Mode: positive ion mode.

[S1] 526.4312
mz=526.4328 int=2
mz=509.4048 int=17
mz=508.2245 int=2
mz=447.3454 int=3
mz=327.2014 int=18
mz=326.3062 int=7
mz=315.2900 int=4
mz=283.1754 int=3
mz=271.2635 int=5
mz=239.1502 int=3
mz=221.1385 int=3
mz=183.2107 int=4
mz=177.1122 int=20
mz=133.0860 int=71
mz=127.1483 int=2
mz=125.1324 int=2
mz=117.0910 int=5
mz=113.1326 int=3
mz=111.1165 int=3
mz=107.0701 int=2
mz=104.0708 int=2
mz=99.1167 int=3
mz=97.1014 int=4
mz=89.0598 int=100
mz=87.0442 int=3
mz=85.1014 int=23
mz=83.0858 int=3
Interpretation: Likely formula C27H56O8 ([M+NH4]+, ion C27H60NO8+). Class: Organooxygen compounds. Confidence 0.96. Retention 5.9 min.
Chance of each structure for C27H56O8 [M+NH4]+: CCCCCCCCCCCCCOCCOCCOCCOCCOCCOCCOCCO (19%) | CCCCCCCCCCCC(C)OCCOCCOCCOCCOCCOCCOCCO (in silico) (10%) | none of these (71%)
Peak formulas, by exact mass: 85.1014 C6H13+ | 117.0910 C6H13O2+ | 271.2635 C17H35O2+ | 327.2014 C14H31O8+ | 509.4048 C27H57O8+ | 526.4328 precursor

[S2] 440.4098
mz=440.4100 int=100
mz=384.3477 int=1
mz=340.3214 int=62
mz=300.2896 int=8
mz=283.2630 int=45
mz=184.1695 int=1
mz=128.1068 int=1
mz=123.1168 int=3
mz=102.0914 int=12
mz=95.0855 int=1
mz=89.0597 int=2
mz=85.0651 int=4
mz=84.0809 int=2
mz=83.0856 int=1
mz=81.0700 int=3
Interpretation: Likely formula C27H53NO3 ([M+H]+, ion C27H54NO3+). Class: Fatty Acyls. Confidence 0.97. Retention 5.7 min.
Chance of each structure for C27H53NO3 [M+H]+: CCCCCCCCCCCCCCCC(=O)OCCN1C(C)(C)CC(O)CC1(C)C (in silico) (20%) | none of these (80%)
Peak formulas, by exact mass: 81.0700 C6H9+ | 85.0651 C5H9O+ | 102.0914 C5H12NO+ | 123.1168 C9H15+ | 283.2630 C18H35O2+ | 300.2896 C18H38NO2+ | 340.3214 C21H42NO2+ | 440.4100 precursor

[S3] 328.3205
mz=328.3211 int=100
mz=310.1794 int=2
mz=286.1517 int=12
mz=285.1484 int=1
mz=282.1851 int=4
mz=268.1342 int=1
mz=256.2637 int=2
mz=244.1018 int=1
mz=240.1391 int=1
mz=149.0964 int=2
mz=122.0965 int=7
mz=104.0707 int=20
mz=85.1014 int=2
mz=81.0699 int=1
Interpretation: Composition C20H42NO2+; not identified further. Confidence 0.97. Retention 5.6 min.
Peak formulas, by exact mass: 81.0699 C6H9+ | 85.1014 C6H13+ | 104.0707 C4H10NO2+ | 122.0965 C8H12N+ | 256.2637 C16H34NO+ | 328.3211 precursor

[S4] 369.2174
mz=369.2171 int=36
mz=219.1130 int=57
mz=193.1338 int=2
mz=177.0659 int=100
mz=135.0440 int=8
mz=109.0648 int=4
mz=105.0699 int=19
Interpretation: Likely formula C22H28N2O3 ([M+H]+, ion C22H29N2O3+). Confidence 0.87. Retention 5.8 min.
Peak formulas, by exact mass: 105.0699 C8H9+ | 135.0440 C8H7O2+ | 177.0659 C9H9N2O2+ | 219.1130 C12H15N2O2+ | 369.2171 precursor

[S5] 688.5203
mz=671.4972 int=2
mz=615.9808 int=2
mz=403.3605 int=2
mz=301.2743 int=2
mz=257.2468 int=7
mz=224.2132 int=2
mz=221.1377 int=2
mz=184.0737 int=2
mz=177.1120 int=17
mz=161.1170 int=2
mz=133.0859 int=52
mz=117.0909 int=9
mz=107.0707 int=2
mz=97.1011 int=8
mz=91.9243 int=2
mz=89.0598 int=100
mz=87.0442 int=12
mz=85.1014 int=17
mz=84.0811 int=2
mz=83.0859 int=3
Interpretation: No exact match. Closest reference: Polidocanol, CCCCCCCCCCCCOCCOCCOCCOCCOCCOCCOCCOCCOCCO ([M+NH4]+ 600.4681), shifted by +88.0524 (+C4H8O2). Likely C34H70O12, observed as [M+NH4]+. Treat the relationship as a lead only. Retention 5.7 min.
Peak formulas, by exact mass: 83.0859 C6H11+ | 85.1014 C6H13+ | 87.0442 C4H7O2+ | 89.0598 C4H9O2+ | 97.1011 C7H13+ | 107.0707 C4H11O3+ | 117.0909 C6H13O2+ | 133.0859 C6H13O3+ | 161.1170 C8H17O3+ | 177.1120 C8H17O4+ | 221.1377 C10H21O5+ | 257.2468 C16H33O2+ | 301.2743 C18H37O3+ | 671.4972 C34H71O12+

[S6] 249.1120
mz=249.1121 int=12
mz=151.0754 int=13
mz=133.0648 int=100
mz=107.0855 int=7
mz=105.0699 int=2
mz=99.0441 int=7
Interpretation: Likely formula C14H16O4 ([M+H]+, ion C14H17O4+). Confidence 0.74. Retention 5.7 min.
Peak formulas, by exact mass: 99.0441 C5H7O2+ | 107.0855 C8H11+ | 133.0648 C9H9O+ | 151.0754 C9H11O2+ | 249.1121 precursor

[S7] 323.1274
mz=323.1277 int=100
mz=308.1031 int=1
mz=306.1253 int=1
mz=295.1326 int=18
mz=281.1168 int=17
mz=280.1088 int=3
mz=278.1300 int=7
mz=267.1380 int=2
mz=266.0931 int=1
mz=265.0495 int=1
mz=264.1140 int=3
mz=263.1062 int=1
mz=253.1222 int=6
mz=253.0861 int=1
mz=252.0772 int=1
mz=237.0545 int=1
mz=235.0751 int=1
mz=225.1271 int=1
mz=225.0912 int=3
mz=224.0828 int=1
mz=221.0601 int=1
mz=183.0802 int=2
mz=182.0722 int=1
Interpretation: Composition C20H19O4+; not identified further. Confidence 0.99. Retention 5.6 min.
Peak formulas, by exact mass: 183.0802 C13H11O+ | 221.0601 C15H9O2+ | 225.0912 C15H13O2+ | 235.0751 C16H11O2+ | 237.0545 C15H9O3+ | 253.0861 C16H13O3+ | 253.1222 C17H17O2+ | 263.1062 C18H15O2+ | 264.1140 C18H16O2+• | 265.0495 C16H9O4+ | 267.1380 C18H19O2+ | 278.1300 C19H18O2+• | 280.1088 C18H16O3+• | 281.1168 C18H17O3+ | 295.1326 C19H19O3+ | 323.1277 precursor

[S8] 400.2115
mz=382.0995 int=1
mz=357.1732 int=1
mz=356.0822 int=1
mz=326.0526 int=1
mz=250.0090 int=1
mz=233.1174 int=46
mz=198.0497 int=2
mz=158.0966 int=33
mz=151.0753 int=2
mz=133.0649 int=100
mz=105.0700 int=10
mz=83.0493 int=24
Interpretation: Composition C23H30NO5+; not identified further. Class: Benzene and substituted derivatives. Confidence 0.97. Retention 5.6 min.
Peak formulas, by exact mass: 83.0493 C5H7O+ | 105.0700 C8H9+ | 133.0649 C9H9O+ | 158.0966 C11H12N+ | 233.1174 C14H17O3+

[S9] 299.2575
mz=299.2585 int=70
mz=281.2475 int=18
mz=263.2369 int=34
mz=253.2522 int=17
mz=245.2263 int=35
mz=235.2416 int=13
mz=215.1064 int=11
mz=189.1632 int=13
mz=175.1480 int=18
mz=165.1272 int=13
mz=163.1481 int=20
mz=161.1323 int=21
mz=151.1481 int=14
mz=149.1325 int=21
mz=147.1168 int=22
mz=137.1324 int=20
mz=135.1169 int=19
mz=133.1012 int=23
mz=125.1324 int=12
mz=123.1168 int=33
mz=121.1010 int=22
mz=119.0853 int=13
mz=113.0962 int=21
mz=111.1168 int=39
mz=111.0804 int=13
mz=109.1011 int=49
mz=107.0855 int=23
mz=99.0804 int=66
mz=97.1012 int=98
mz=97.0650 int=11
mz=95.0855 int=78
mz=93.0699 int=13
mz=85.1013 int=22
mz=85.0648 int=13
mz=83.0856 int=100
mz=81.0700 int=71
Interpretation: Composition C18H35O3+; not identified further. Confidence 1.00. Retention 5.7 min.
Peak formulas, by exact mass: 81.0700 C6H9+ | 83.0856 C6H11+ | 85.0648 C5H9O+ | 85.1013 C6H13+ | 93.0699 C7H9+ | 95.0855 C7H11+ | 97.0650 C6H9O+ | 97.1012 C7H13+ | 99.0804 C6H11O+ | 107.0855 C8H11+ | 109.1011 C8H13+ | 111.0804 C7H11O+ | 111.1168 C8H15+ | 113.0962 C7H13O+ | 119.0853 C9H11+ | 121.1010 C9H13+ | 123.1168 C9H15+ | 125.1324 C9H17+ | 133.1012 C10H13+ | 135.1169 C10H15+ | 137.1324 C10H17+ | 147.1168 C11H15+ | 149.1325 C11H17+ | 151.1481 C11H19+ | 161.1323 C12H17+ | 163.1481 C12H19+ | 235.2416 C17H31+ | 245.2263 C18H29+ | 253.2522 C17H33O+ | 263.2369 C18H31O+ | 281.2475 C18H33O2+ | 299.2585 precursor

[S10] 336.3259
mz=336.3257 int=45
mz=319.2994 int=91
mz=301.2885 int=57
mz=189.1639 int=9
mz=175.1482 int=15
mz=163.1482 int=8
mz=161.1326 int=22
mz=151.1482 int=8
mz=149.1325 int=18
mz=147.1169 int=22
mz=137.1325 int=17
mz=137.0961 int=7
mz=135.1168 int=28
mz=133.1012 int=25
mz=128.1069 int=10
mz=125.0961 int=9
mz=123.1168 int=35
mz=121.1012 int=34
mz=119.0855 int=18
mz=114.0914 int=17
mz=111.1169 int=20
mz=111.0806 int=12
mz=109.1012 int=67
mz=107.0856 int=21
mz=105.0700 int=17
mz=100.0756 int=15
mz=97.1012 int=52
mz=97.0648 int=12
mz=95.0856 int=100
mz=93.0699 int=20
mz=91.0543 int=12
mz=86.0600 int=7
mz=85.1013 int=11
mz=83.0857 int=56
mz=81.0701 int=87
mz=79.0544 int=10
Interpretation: Likely formula C22H41NO ([M+H]+, ion C22H42NO+). Confidence 0.95. Retention 5.9 min.
Peak formulas, by exact mass: 79.0544 C6H7+ | 81.0701 C6H9+ | 83.0857 C6H11+ | 85.1013 C6H13+ | 86.0600 C4H8NO+ | 91.0543 C7H7+ | 93.0699 C7H9+ | 95.0856 C7H11+ | 97.0648 C6H9O+ | 97.1012 C7H13+ | 100.0756 C5H10NO+ | 105.0700 C8H9+ | 107.0856 C8H11+ | 109.1012 C8H13+ | 111.0806 C7H11O+ | 111.1169 C8H15+ | 114.0914 C6H12NO+ | 119.0855 C9H11+ | 121.1012 C9H13+ | 123.1168 C9H15+ | 125.0961 C8H13O+ | 128.1069 C7H14NO+ | 133.1012 C10H13+ | 135.1168 C10H15+ | 137.0961 C9H13O+ | 137.1325 C10H17+ | 147.1169 C11H15+ | 149.1325 C11H17+ | 151.1482 C11H19+ | 161.1326 C12H17+ | 163.1482 C12H19+ | 175.1482 C13H19+ | 301.2885 C22H37+ | 319.2994 C22H39O+ | 336.3257 precursor

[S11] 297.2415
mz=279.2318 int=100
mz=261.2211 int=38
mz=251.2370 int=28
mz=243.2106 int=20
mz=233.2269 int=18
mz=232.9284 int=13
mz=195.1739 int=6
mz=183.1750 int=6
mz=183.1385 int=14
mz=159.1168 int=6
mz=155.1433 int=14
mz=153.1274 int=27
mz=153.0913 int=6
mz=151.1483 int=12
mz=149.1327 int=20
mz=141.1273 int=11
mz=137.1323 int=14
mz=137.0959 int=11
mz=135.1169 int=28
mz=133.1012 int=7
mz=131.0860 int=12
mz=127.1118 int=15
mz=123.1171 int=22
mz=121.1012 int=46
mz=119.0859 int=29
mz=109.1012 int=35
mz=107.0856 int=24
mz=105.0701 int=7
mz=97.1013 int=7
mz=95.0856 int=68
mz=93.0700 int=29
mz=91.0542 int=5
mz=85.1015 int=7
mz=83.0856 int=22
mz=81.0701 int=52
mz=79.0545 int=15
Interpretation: Composition C18H33O3+; not identified further. Confidence 1.00. Retention 5.6 min.
Peak formulas, by exact mass: 79.0545 C6H7+ | 81.0701 C6H9+ | 83.0856 C6H11+ | 85.1015 C6H13+ | 91.0542 C7H7+ | 93.0700 C7H9+ | 95.0856 C7H11+ | 97.1013 C7H13+ | 105.0701 C8H9+ | 107.0856 C8H11+ | 109.1012 C8H13+ | 119.0859 C9H11+ | 121.1012 C9H13+ | 123.1171 C9H15+ | 127.1118 C8H15O+ | 131.0860 C10H11+ | 133.1012 C10H13+ | 135.1169 C10H15+ | 137.0959 C9H13O+ | 137.1323 C10H17+ | 141.1273 C9H17O+ | 149.1327 C11H17+ | 151.1483 C11H19+ | 153.0913 C9H13O2+ | 153.1274 C10H17O+ | 155.1433 C10H19O+ | 159.1168 C12H15+ | 183.1385 C11H19O2+ | 183.1750 C12H23O+ | 195.1739 C13H23O+ | 233.2269 C17H29+ | 243.2106 C18H27+ | 251.2370 C17H31O+ | 261.2211 C18H29O+ | 279.2318 C18H31O2+

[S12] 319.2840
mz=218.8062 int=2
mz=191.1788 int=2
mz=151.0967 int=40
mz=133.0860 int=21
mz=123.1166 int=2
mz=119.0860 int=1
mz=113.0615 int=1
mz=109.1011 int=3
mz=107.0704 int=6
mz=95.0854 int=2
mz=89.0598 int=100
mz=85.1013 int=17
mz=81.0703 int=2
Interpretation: Formula C18H38O4, ion [M+H]+. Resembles Triethylene Glycol Monododecyl Ether (CCCCCCCCCCCCOCCOCCOCCO) but not peak for peak; possibly an isomer. Chain isomers are possible. Retention 5.8 min.
Peak formulas, by exact mass: 85.1013 C6H13+ | 107.0704 C4H11O3+ | 151.0967 C6H15O4+

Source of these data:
Organism: Homo sapiens
Instrument: Q Exactive
Sample metadata: extract: methanol-water (1:1); method: C18 reverse phase, ESI positive, Q Exactive; clinical group: no disease reported; material: tooth powder
Title: phase2 1000 teeth
